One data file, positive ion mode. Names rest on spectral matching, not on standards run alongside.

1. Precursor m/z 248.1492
[60.0810,12] "C3H10N+"
[85.0285,100] "C4H5O2+"
[86.0319,4]
[103.0391,13] "C4H7O3+"
[161.0961,7]
[189.0759,11] "C8H13O5+ (loss of C3H9N)"
[248.1489,76] "C11H22NO5+ (precursor)"
What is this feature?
[M+H]+ of CAR 4:0;O, C11H21NO5; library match, given at the level the spectrum supports. Compound class: acylcarnitine. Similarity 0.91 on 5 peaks. Retention 10.5 min. Energy setting: 53.

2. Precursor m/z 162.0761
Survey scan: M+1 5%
[56.0497,15] "C3H6N+"
[84.0445,100] "C4H6NO+ (loss of C2H6O3)"
[85.0478,5]
[116.0707,62] "C5H10NO2+ (loss of CH2O2)"
[121.9579,7]
[130.0500,30] "C5H8NO3+ (loss of CH4O)"
[145.0496,9] "C6H9O4+ (loss of NH3)"
[162.0762,10] "C6H12NO4+ (precursor)"
Identity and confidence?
[M+H]+ of Glutamic acid gamma methyl ester (C6H11NO4); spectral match. COC(=O)CCC(N)C(=O)O. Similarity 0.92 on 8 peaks. Retention 10.6 min. Energy setting: 53.

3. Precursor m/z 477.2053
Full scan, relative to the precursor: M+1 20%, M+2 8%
[70.0652,6] "C4H8N+"
[131.1180,4] "C6H15N2O+"
[239.1057,100] "C8H19N2O4S+"
[240.1089,9]
What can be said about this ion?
The ion is C16H37N4O8S2+. Class: Diazinanes. Confidence 0.99. Retention 10.6 min. Energy setting: 53.

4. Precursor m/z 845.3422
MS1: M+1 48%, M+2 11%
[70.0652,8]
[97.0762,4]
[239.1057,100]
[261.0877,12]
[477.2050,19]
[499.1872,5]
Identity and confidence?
No confident match or formula. Retention 10.6 min. Energy setting: 53.

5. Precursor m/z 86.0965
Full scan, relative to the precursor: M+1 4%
[53.0025,8]
[56.0497,23] "C3H6N+ (loss of C2H6)"
[57.0575,35]
[58.0653,8] "C3H8N+ (loss of C2H4)"
[69.0700,100] "C5H9+ (loss of NH3)"
[70.0733,7]
[86.0965,98] "C5H12N+ (precursor)"
Annotation?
The ion is C5H12N+. Possibly formed in the source. Confidence 1.00. Retention 10.6 min. Energy setting: 53.

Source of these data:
Acquired on: Thermo Q Exactive Orbitrap
This injection: run type: pooled QC; method: MS/MS positive mode; chromatography: HILIC; SeQuant ZIC-pHILIC (150 x 4.2 mm, 5 um); material: Cultured cells
Dataset: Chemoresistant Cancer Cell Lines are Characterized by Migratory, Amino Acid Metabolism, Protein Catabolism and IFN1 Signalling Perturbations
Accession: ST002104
